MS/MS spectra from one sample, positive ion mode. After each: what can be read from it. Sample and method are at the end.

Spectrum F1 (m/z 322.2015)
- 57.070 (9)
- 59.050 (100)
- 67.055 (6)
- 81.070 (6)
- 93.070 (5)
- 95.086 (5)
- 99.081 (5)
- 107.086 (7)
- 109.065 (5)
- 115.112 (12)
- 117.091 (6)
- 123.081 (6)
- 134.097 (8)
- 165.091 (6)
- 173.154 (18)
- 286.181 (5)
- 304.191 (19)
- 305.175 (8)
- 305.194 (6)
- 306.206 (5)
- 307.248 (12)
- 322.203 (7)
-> Ion formula C18H28NO4+; adduct and structure open. Retention 4.5 min.
Assigned peaks: m/z 57.070 C4H9+; m/z 59.050 C3H7O+; m/z 67.055 C5H7+; m/z 81.070 C6H9+; m/z 93.070 C7H9+; m/z 95.086 C7H11+; m/z 99.081 C6H11O+; m/z 107.086 C8H11+; m/z 109.065 C7H9O+; m/z 115.112 C7H15O+; m/z 117.091 C6H13O2+; m/z 123.081 C8H11O+ (C10H17NO3 lost); m/z 165.091 C10H13O2+ (C8H15NO2 lost); m/z 173.154 C10H21O2+ (C8H7NO2 lost); m/z 286.181 C18H24NO2+ (2 H2O lost); m/z 304.191 C18H26NO3+ (H2O lost); m/z 305.175 C18H25O4+ (NH3 lost); m/z 322.203 C18H28NO4+ (precursor)

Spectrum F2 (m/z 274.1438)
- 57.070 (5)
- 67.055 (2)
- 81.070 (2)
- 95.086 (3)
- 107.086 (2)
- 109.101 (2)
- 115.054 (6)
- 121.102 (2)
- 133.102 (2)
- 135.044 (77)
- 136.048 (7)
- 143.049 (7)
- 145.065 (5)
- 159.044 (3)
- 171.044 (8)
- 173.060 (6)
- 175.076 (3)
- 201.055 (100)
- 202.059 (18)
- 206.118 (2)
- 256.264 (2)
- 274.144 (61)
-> Level 2: Piperlonguminine | C16H19NO3 | [M+H]+ | CC(C)CNC(=O)C=CC=Cc1ccc2c(c1)OCO2. Class: Organoheterocyclic compounds > Benzodioxoles. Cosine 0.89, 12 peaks. Retention 4.5 min.
Assigned peaks: m/z 57.070 C4H9+ from *CC(C)C; m/z 115.054 C9H7+ (C7H13NO3 lost); m/z 135.044 C8H7O2+ (C8H13NO lost); m/z 143.049 C10H7O+ (C6H13NO2 lost); m/z 145.065 C10H9O+ (C6H11NO2 lost); m/z 159.044 C10H7O2+ (C6H13NO lost); m/z 171.044 C11H7O2+ (C5H13NO lost); m/z 173.060 C11H9O2+ from *C=CC=Cc1ccc2c(c1)OCO2; m/z 175.076 C11H11O2+ from *C=CC=Cc1ccc2c(c1)OCO2; m/z 201.055 C12H9O3+ from *C(=O)C=CC=Cc1ccc2c(c1)OCO2; m/z 206.118 C12H16NO2+ (C4H4O lost); m/z 274.144 C16H20NO3+ (precursor)

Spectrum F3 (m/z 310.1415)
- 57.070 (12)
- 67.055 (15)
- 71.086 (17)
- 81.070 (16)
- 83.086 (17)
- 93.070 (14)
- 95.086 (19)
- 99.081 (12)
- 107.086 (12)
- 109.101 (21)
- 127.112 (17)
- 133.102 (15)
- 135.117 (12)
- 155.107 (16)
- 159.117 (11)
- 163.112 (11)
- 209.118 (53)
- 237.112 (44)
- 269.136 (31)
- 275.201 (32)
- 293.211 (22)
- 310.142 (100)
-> C17H21NO3, seen as [M+Na]+; assigned to Piperanine, O=C(C=CCCc1ccc2c(c1)OCO2)N1CCCCC1. This ion alone may not settle the call. Retention 4.5 min.
Assigned peaks: m/z 57.070 C4H9+; m/z 67.055 C5H7+; m/z 71.086 C5H11+; m/z 81.070 C6H9+; m/z 83.086 C6H11+; m/z 93.070 C7H9+; m/z 95.086 C7H11+; m/z 99.081 C6H11O+; m/z 107.086 C8H11+; m/z 109.101 C8H13+; m/z 127.112 C8H15O+ (C9H6NNaO2 lost); m/z 133.102 C10H13+ (C7H8NNaO3 lost); m/z 135.117 C10H15+ (C7H6NNaO3 lost); m/z 155.107 C9H15O2+ (C8H6NNaO lost); m/z 159.117 C12H15+ (C5H6NNaO3 lost); m/z 163.112 C11H15O+ (C6H6NNaO2 lost); m/z 209.118 C12H17O3+ (C5H4NNa lost); m/z 237.112 C14H16NNaO+•; m/z 310.142 C17H21NNaO3+ (precursor)

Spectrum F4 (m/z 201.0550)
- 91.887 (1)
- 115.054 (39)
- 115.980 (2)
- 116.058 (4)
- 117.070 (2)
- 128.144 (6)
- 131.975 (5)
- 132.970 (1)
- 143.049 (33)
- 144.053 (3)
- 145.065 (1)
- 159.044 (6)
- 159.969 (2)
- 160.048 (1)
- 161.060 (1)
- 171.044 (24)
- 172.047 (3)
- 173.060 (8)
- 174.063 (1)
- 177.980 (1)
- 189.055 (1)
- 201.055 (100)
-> Ion formula C12H9O3+; adduct and structure open. Retention 4.6 min.
Possible structures (probability): Piperic Acid, O=C(O)C=CC=Cc1ccc2c(c1)OCO2 as [M+H-H2O]+, p=0.30; 4-(1,3-benzodioxol-5-ylmethylidene)cyclobut-2-en-1-one, O=C1C=CC1=Cc1ccc2c(c1)OCO2 as [M+H]+, p=0.06; something else, p=0.64
Assigned peaks: m/z 115.054 C9H7+ (C3H2O3 lost); m/z 117.070 C9H9+ (C3O3 lost); m/z 143.049 C10H7O+ (C2H2O2 lost); m/z 159.044 C10H7O2+ (C2H2O lost); m/z 171.044 C11H7O2+ (CH2O lost); m/z 173.060 C11H9O2+ (CO lost); m/z 201.055 C12H9O3+ (precursor)

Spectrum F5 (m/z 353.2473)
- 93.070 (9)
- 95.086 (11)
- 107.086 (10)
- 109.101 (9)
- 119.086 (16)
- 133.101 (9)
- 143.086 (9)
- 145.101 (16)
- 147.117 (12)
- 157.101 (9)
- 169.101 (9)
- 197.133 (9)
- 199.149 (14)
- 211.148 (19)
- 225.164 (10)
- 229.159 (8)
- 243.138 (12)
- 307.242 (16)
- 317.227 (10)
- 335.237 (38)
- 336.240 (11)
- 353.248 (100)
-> Ion formula C24H33O2+; adduct and structure open. Likely class: Steroids and steroid derivatives. May be an in-source fragment. Retention 4.8 min.
Assigned peaks: m/z 93.070 C7H9+; m/z 95.086 C7H11+; m/z 107.086 C8H11+; m/z 109.101 C8H13+; m/z 119.086 C9H11+; m/z 133.101 C10H13+; m/z 143.086 C11H11+; m/z 145.101 C11H13+; m/z 147.117 C11H15+; m/z 157.101 C12H13+ (C12H20O2 lost); m/z 169.101 C13H13+ (C11H20O2 lost); m/z 197.133 C15H17+ (C9H16O2 lost); m/z 199.149 C15H19+ (C9H14O2 lost); m/z 211.148 C16H19+ (C8H14O2 lost); m/z 225.164 C17H21+ (C7H12O2 lost); m/z 229.159 C16H21O+ (C8H12O lost); m/z 243.138 C16H19O2+ (C8H14 lost); m/z 307.242 C23H31+ (CH2O2 lost); m/z 317.227 C24H29+ (2 H2O lost); m/z 335.237 C24H31O+ (H2O lost); m/z 353.248 C24H33O2+ (precursor)

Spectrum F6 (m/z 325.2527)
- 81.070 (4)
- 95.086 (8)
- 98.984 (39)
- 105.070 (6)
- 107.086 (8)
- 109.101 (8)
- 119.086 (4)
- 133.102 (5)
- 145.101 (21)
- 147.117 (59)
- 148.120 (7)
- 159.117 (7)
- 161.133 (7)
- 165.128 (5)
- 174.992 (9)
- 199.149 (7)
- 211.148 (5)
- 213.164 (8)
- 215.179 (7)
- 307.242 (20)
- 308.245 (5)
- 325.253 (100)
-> Ion formula C23H33O+; adduct and structure open. Retention 4.8 min.
Assigned peaks: m/z 81.070 C6H9+; m/z 95.086 C7H11+; m/z 105.070 C8H9+; m/z 107.086 C8H11+; m/z 109.101 C8H13+; m/z 119.086 C9H11+; m/z 133.102 C10H13+ (C13H20O lost); m/z 145.101 C11H13+ (C12H20O lost); m/z 147.117 C11H15+ (C12H18O lost); m/z 159.117 C12H15+ (C11H18O lost); m/z 161.133 C12H17+ (C11H16O lost); m/z 165.128 C11H17O+ (C12H16 lost); m/z 199.149 C15H19+ (C8H14O lost); m/z 211.148 C16H19+ (C7H14O lost); m/z 213.164 C16H21+ (C7H12O lost); m/z 215.179 C16H23+ (C7H10O lost); m/z 307.242 C23H31+ (H2O lost); m/z 325.253 C23H33O+ (precursor)

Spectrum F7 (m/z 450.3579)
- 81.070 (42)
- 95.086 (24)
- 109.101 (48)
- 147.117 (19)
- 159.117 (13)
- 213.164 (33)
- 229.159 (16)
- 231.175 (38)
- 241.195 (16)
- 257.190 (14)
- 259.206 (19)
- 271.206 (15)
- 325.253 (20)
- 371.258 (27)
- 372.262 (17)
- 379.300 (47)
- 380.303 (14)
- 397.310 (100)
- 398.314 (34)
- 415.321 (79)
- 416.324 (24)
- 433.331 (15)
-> C27H48NO4+; most likely C27H44O4 as [M+NH4]+. No structure assigned. Likely class: Steroids and steroid derivatives. Retention 4.8 min.
Assigned peaks: m/z 81.070 C6H9+; m/z 95.086 C7H11+; m/z 109.101 C8H13+; m/z 147.117 C11H15+; m/z 159.117 C12H15+; m/z 213.164 C16H21+; m/z 229.159 C16H21O+; m/z 231.175 C16H23O+; m/z 241.195 C18H25+; m/z 259.206 C18H27O+ (C9H21NO3 lost); m/z 379.300 C27H39O+ (H9NO3 lost); m/z 397.310 C27H41O2+ (2 H2O + NH3 lost); m/z 415.321 C27H43O3+ (H2O + NH3 lost); m/z 433.331 C27H45O4+ (NH3 lost)

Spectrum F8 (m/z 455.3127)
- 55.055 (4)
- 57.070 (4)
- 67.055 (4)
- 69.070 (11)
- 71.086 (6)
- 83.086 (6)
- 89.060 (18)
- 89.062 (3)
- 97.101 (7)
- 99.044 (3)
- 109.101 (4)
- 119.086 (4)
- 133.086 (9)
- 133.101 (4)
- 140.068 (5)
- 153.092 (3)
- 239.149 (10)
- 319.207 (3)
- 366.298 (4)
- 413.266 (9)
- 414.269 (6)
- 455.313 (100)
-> Ion formula C27H44NaO4+; adduct and structure open. Likely class: Steroids and steroid derivatives. This ion alone may not settle the call. Retention 4.8 min.
Assigned peaks: m/z 55.055 C4H7+; m/z 57.070 C4H9+; m/z 67.055 C5H7+; m/z 69.070 C5H9+; m/z 71.086 C5H11+; m/z 83.086 C6H11+; m/z 97.101 C7H13+; m/z 99.044 C5H7O2+; m/z 109.101 C8H13+; m/z 119.086 C9H11+; m/z 133.101 C10H13+; m/z 153.092 C9H13O2+; m/z 413.266 C24H38NaO4+ (C3H6 lost); m/z 455.313 C27H44NaO4+ (precursor)

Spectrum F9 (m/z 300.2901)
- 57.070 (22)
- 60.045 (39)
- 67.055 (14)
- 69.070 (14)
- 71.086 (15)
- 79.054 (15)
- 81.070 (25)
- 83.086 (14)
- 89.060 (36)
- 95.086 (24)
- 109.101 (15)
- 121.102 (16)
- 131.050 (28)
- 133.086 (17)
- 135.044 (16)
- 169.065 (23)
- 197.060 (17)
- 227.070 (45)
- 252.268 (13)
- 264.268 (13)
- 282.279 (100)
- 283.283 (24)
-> C18H38NO2+; most likely C18H37NO2 as [M+H]+. No structure assigned. Retention 4.9 min.
Assigned peaks: m/z 57.070 C4H9+; m/z 60.045 C2H6NO+; m/z 67.055 C5H7+; m/z 69.070 C5H9+; m/z 71.086 C5H11+; m/z 79.054 C6H7+; m/z 81.070 C6H9+; m/z 83.086 C6H11+; m/z 95.086 C7H11+; m/z 109.101 C8H13+ (C10H25NO2 lost); m/z 121.102 C9H13+ (C9H25NO2 lost); m/z 252.268 C17H34N+ (CH4O2 lost); m/z 264.268 C18H34N+ (2 H2O lost); m/z 282.279 C18H36NO+ (H2O lost)

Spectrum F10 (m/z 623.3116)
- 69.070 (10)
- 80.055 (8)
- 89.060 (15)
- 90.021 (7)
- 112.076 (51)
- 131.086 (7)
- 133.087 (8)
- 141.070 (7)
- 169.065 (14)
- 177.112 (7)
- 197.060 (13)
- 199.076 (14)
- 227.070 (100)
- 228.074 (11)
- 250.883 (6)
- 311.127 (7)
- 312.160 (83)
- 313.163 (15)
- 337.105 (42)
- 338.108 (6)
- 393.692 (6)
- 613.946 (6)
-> Ion formula C38H43N2O6+; adduct and structure open. Likely class: Benzodioxoles. Retention 5.0 min.
Assigned peaks: m/z 69.070 C5H9+; m/z 112.076 C6H10NO+; m/z 131.086 C10H11+; m/z 141.070 C11H9+; m/z 169.065 C12H9O+; m/z 197.060 C13H9O2+; m/z 199.076 C13H11O2+; m/z 227.070 C14H11O3+; m/z 311.127 C19H19O4+; m/z 312.160 C19H22NO3+

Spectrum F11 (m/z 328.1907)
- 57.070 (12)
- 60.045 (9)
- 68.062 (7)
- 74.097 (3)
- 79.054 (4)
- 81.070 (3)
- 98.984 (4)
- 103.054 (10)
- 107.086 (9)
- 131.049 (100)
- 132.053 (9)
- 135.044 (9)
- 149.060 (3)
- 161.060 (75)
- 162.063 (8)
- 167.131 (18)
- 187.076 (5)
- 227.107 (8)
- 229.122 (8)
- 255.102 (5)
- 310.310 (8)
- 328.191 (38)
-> Ion formula C20H26NO3+; adduct and structure open. Likely class: Benzodioxoles. Retention 5.2 min.
Assigned peaks: m/z 57.070 C4H9+; m/z 60.045 C2H6NO+; m/z 79.054 C6H7+; m/z 103.054 C8H7+; m/z 107.086 C8H11+; m/z 131.049 C9H7O+ (C11H19NO2 lost); m/z 135.044 C8H7O2+ (C12H19NO lost); m/z 161.060 C10H9O2+ (C10H17NO lost); m/z 187.076 C12H11O2+ (C8H15NO lost); m/z 227.107 C15H15O2+ (C5H11NO lost); m/z 229.122 C15H17O2+ (C5H9NO lost); m/z 255.102 C16H15O3+ (C4H11N lost); m/z 328.191 C20H26NO3+ (precursor)

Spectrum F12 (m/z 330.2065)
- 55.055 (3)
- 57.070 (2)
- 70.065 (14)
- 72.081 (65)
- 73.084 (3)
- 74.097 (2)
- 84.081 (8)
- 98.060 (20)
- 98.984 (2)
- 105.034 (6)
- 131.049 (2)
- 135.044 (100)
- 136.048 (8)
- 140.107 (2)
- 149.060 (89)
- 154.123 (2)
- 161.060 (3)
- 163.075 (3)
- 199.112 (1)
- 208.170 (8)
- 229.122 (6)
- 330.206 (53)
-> Ion formula C20H28NO3+; adduct and structure open. Likely class: Benzodioxoles. Retention 5.3 min.
Assigned peaks: m/z 70.065 C4H8N+; m/z 72.081 C4H10N+; m/z 84.081 C5H10N+; m/z 98.060 C5H8NO+; m/z 105.034 C7H5O+; m/z 135.044 C8H7O2+ (C12H21NO lost); m/z 149.060 C9H9O2+ (C11H19NO lost); m/z 208.170 C13H22NO+ (C7H6O2 lost); m/z 229.122 C15H17O2+ (C5H11NO lost); m/z 330.206 C20H28NO3+ (precursor)

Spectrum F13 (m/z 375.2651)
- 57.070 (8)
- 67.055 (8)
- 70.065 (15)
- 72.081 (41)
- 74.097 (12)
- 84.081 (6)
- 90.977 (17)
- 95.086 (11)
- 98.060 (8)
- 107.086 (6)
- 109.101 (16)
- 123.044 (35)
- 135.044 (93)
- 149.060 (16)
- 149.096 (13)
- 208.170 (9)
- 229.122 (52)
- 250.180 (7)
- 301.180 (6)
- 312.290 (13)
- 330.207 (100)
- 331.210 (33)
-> Ion formula C22H35N2O3+; adduct and structure open. Likely class: Benzodioxoles. Retention 5.3 min.
Assigned peaks: m/z 57.070 C4H9+; m/z 67.055 C5H7+; m/z 70.065 C4H8N+; m/z 72.081 C4H10N+; m/z 74.097 C4H12N+; m/z 84.081 C5H10N+; m/z 95.086 C7H11+; m/z 98.060 C5H8NO+; m/z 107.086 C8H11+; m/z 109.101 C8H13+; m/z 123.044 C7H7O2+; m/z 135.044 C8H7O2+; m/z 149.060 C9H9O2+; m/z 149.096 C10H13O+; m/z 208.170 C13H22NO+ (C9H13NO2 lost); m/z 229.122 C15H17O2+ (C7H18N2O lost); m/z 250.180 C15H24NO2+ (C7H11NO lost); m/z 301.180 C19H25O3+ (C3H10N2 lost); m/z 330.207 C20H28NO3+ (C2H7N lost)

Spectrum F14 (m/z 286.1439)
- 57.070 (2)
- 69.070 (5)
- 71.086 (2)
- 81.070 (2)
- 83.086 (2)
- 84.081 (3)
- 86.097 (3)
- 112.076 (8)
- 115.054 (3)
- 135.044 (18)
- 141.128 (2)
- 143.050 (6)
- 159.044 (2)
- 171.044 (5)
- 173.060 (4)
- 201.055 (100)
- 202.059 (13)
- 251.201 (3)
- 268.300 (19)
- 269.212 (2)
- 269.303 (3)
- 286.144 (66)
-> Ion formula C17H20NO3+; adduct and structure open. Likely class: Benzodioxoles. May be an in-source fragment. Retention 5.3 min.
Assigned peaks: m/z 69.070 C5H9+; m/z 112.076 C6H10NO+ (C11H10O2 lost); m/z 135.044 C8H7O2+ (C9H13NO lost); m/z 143.050 C10H7O+ (C7H13NO2 lost); m/z 171.044 C11H7O2+ (C6H13NO lost); m/z 173.060 C11H9O2+ (C6H11NO lost); m/z 201.055 C12H9O3+ (C5H11N lost); m/z 286.144 C17H20NO3+ (precursor)

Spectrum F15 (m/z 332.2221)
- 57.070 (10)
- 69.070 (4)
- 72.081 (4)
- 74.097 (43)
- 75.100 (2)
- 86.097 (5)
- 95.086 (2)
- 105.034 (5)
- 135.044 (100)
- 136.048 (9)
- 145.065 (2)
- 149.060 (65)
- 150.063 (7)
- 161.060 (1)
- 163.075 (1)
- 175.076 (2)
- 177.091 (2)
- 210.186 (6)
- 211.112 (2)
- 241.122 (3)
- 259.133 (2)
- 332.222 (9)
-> Ion formula C20H30NO3+; adduct and structure open. Likely class: Benzodioxoles. Retention 5.4 min.
Assigned peaks: m/z 57.070 C4H9+; m/z 69.070 C5H9+; m/z 74.097 C4H12N+; m/z 86.097 C5H12N+; m/z 105.034 C7H5O+; m/z 135.044 C8H7O2+ (C12H23NO lost); m/z 149.060 C9H9O2+ (C11H21NO lost); m/z 210.186 C13H24NO+ (C7H6O2 lost); m/z 332.222 C20H30NO3+ (precursor)

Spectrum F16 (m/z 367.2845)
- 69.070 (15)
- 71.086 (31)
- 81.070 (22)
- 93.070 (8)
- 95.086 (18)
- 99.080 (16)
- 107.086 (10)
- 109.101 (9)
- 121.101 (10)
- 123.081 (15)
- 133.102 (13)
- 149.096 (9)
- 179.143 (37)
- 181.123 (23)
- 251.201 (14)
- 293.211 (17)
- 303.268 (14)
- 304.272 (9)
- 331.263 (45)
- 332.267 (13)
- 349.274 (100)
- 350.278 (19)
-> C22H39O4+; most likely C22H38O4 as [M+H]+. No structure assigned. Retention 5.4 min.
Assigned peaks: m/z 69.070 C5H9+; m/z 71.086 C5H11+; m/z 81.070 C6H9+; m/z 93.070 C7H9+; m/z 95.086 C7H11+; m/z 99.080 C6H11O+; m/z 107.086 C8H11+; m/z 109.101 C8H13+; m/z 121.101 C9H13+; m/z 123.081 C8H11O+; m/z 133.102 C10H13+; m/z 149.096 C10H13O+; m/z 179.143 C12H19O+ (C10H20O3 lost); m/z 181.123 C11H17O2+ (C11H22O2 lost); m/z 251.201 C16H27O2+ (C6H12O2 lost); m/z 303.268 C21H35O+ (CH2O2 + H2O lost); m/z 331.263 C22H35O2+ (2 H2O lost); m/z 349.274 C22H37O3+ (H2O lost)

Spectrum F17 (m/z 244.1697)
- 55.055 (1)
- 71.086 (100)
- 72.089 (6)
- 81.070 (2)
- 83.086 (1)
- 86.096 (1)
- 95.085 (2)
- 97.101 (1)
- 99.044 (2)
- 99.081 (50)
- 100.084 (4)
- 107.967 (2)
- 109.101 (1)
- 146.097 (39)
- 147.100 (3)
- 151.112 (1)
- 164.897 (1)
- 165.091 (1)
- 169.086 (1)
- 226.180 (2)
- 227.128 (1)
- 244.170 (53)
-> C16H22NO+; most likely C16H21NO as [M+H]+. No structure assigned. Likely class: Indoles and derivatives. Retention 5.5 min.
Assigned peaks: m/z 71.086 C5H11+ (C11H11NO lost); m/z 99.081 C6H11O+ (C10H11N lost); m/z 146.097 C10H12N+ (C6H10O lost); m/z 244.170 C16H22NO+ (precursor)

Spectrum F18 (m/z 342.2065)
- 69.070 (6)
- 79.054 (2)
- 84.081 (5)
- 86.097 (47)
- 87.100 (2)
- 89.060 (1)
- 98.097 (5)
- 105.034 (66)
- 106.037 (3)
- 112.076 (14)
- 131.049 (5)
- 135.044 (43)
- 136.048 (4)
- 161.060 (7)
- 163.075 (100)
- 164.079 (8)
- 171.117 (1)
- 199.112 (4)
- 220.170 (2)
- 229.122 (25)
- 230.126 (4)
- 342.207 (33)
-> Ion formula C21H28NO3+; adduct and structure open. Likely class: Benzodioxoles. Retention 5.5 min.
Assigned peaks: m/z 69.070 C5H9+; m/z 84.081 C5H10N+; m/z 86.097 C5H12N+; m/z 98.097 C6H12N+; m/z 105.034 C7H5O+; m/z 112.076 C6H10NO+; m/z 131.049 C9H7O+; m/z 135.044 C8H7O2+; m/z 161.060 C10H9O2+ (C11H19NO lost); m/z 163.075 C10H11O2+ (C11H17NO lost); m/z 199.112 C14H15O+ (C7H13NO2 lost); m/z 229.122 C15H17O2+ (C6H11NO lost); m/z 342.207 C21H28NO3+ (precursor)

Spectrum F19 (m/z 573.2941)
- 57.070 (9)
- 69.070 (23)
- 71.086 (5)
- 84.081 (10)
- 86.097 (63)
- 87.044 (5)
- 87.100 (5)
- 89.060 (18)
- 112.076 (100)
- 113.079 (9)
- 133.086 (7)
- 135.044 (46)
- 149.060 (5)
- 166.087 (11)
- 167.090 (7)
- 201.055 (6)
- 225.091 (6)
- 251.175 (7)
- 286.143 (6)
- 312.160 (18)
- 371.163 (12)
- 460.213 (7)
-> C34H41N2O6+; most likely C34H40N2O6 as [M+H]+. No structure assigned. Likely class: Benzodioxoles. Retention 5.6 min.
Possible structures for C34H40N2O6 [M+H]+ (probability): O=C(C1C=CC(c2ccc3c(c2)OCO3)C(C(=O)N2CCCCC2)C1CCc1ccc2c(c1)OCO2)N1CCCCC1, p=0.30; O=C(C=CC1C(CCc2ccc3c(c2)OCO3)C(C(=O)N2CCCCC2)C1c1ccc2c(c1)OCO2)N1CCCCC1, p=0.11; something else, p=0.59
Assigned peaks: m/z 57.070 C4H9+; m/z 69.070 C5H9+; m/z 71.086 C5H11+; m/z 84.081 C5H10N+; m/z 86.097 C5H12N+; m/z 87.044 C4H7O2+; m/z 112.076 C6H10NO+; m/z 135.044 C8H7O2+; m/z 149.060 C9H9O2+; m/z 166.087 C9H12NO2+; m/z 201.055 C12H9O3+; m/z 225.091 C15H13O2+; m/z 251.175 C14H23N2O2+; m/z 286.143 C17H20NO3+; m/z 312.160 C19H22NO3+; m/z 460.213 C28H30NO5+ (C6H11NO lost)

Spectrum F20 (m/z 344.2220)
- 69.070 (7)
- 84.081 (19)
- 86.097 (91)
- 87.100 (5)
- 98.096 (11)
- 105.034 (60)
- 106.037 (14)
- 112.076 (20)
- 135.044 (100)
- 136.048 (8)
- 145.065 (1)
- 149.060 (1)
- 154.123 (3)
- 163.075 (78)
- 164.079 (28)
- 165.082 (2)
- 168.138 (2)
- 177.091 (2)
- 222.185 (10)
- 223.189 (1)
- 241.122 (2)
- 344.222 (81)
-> Ion formula C21H30NO3+; adduct and structure open. Likely class: Benzodioxoles. May be an in-source fragment. Retention 5.7 min.
Assigned peaks: m/z 69.070 C5H9+; m/z 84.081 C5H10N+; m/z 86.097 C5H12N+; m/z 98.096 C6H12N+; m/z 105.034 C7H5O+; m/z 112.076 C6H10NO+; m/z 135.044 C8H7O2+; m/z 163.075 C10H11O2+ (C11H19NO lost); m/z 222.185 C14H24NO+ (C7H6O2 lost); m/z 344.222 C21H30NO3+ (precursor)

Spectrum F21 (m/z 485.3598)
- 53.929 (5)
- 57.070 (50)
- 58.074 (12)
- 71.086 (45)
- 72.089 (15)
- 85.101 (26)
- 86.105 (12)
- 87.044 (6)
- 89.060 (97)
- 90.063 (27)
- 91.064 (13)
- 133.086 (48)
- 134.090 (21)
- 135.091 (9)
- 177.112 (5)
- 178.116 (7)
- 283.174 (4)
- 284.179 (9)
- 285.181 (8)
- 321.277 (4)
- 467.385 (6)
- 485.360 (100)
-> C29H50NaO4+; most likely C29H50O4 as [M+Na]+. No structure assigned. This ion alone may not settle the call. Retention 6.0 min.
Assigned peaks: m/z 57.070 C4H9+; m/z 71.086 C5H11+; m/z 85.101 C6H13+; m/z 87.044 C4H7O2+; m/z 321.277 C19H38NaO2+ (C10H12O2 lost); m/z 485.360 C29H50NaO4+ (precursor)

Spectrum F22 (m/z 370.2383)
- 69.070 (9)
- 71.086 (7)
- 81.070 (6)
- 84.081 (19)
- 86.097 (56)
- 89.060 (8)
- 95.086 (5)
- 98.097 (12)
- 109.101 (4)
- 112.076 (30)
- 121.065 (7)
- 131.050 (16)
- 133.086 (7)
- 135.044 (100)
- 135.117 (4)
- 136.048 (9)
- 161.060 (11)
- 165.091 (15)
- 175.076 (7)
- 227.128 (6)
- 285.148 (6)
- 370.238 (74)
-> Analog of Piperolein B (O=C(CCCCCCC=Cc1ccc2c(c1)OCO2)N1CCCCC1); mass difference +26.0157, +C2H2. So [M+H]+ of C23H31NO3. Treat the relationship as a lead only. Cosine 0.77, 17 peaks. Retention 6.0 min.
Assigned peaks: m/z 69.070 C5H9+; m/z 84.081 C5H10N+; m/z 86.097 C5H12N+; m/z 95.086 C7H11+; m/z 98.097 C6H12N+; m/z 112.076 C6H10NO+; m/z 121.065 C8H9O+; m/z 131.050 C9H7O+; m/z 135.044 C8H7O2+; m/z 161.060 C10H9O2+; m/z 175.076 C11H11O2+ (C12H21NO lost); m/z 285.148 C18H21O3+ (C5H11N lost); m/z 370.238 C23H32NO3+ (precursor)

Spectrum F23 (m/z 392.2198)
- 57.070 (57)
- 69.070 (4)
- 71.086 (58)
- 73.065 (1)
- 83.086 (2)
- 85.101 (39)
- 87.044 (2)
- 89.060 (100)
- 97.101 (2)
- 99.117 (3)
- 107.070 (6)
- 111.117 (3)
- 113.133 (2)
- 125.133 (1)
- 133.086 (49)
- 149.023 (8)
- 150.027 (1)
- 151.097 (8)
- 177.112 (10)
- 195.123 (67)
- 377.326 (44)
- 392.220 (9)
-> C23H31NNaO3+; most likely C23H31NO3 as [M+Na]+. No structure assigned. Likely class: Benzodioxoles. This ion alone may not settle the call. Retention 6.1 min.
Assigned peaks: m/z 57.070 C4H9+; m/z 71.086 C5H11+; m/z 85.101 C6H13+; m/z 107.070 C4H11O3+; m/z 149.023 C8H5O3+; m/z 392.220 C23H31NNaO3+ (precursor)

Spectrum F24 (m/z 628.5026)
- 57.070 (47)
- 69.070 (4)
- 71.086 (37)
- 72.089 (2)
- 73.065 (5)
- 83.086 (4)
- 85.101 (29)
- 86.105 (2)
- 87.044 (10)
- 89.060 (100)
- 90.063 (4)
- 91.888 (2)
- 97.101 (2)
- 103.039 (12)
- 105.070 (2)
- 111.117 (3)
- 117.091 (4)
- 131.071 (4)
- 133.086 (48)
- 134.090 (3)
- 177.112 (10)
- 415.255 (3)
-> C32H70NO10+; most likely C32H66O10 as [M+NH4]+. No structure assigned. Likely class: Organooxygen compounds. Retention 6.2 min.
Possible structures for C32H66O10 [M+NH4]+ (probability): CCCCCCCCCCCCCCOCCOCCOCCOCCOCCOCCOCCOCCOCCO, p=0.50; something else, p=0.50
Assigned peaks: m/z 57.070 C4H9+; m/z 69.070 C5H9+; m/z 71.086 C5H11+; m/z 73.065 C4H9O+; m/z 85.101 C6H13+; m/z 87.044 C4H7O2+; m/z 89.060 C4H9O2+; m/z 103.039 C4H7O3+; m/z 117.091 C6H13O2+; m/z 133.086 C6H13O3+; m/z 177.112 C8H17O4+

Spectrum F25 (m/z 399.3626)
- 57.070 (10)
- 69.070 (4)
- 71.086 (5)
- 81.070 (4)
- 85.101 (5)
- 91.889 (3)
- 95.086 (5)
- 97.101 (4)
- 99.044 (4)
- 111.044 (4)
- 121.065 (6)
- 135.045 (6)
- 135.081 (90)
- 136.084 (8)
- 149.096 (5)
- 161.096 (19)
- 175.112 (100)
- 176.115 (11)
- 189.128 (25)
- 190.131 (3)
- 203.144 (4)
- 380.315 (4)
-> Ion formula C28H47O+; adduct and structure open. Retention 6.4 min.
Possible structures (probability): CC(=CCCC1(C)CCc2ccc(C)c(C)c2O1)CCCC(C)CCCC(C)C as [M+H]+, p=0.15; Beta-tocopherol, Cc1cc(O)c(C)c2c1OC(C)(CCCC(C)CCCC(C)CCCC(C)C)CC2 as [M+H-H2O]+, p=0.04; something else, p=0.81
Assigned peaks: m/z 57.070 C4H9+; m/z 71.086 C5H11+; m/z 81.070 C6H9+; m/z 85.101 C6H13+; m/z 95.086 C7H11+; m/z 121.065 C8H9O+; m/z 135.081 C9H11O+; m/z 149.096 C10H13O+; m/z 161.096 C11H13O+; m/z 175.112 C12H15O+; m/z 189.128 C13H17O+

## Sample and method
Organism: Homo sapiens
MS platform: Q Exactive
Study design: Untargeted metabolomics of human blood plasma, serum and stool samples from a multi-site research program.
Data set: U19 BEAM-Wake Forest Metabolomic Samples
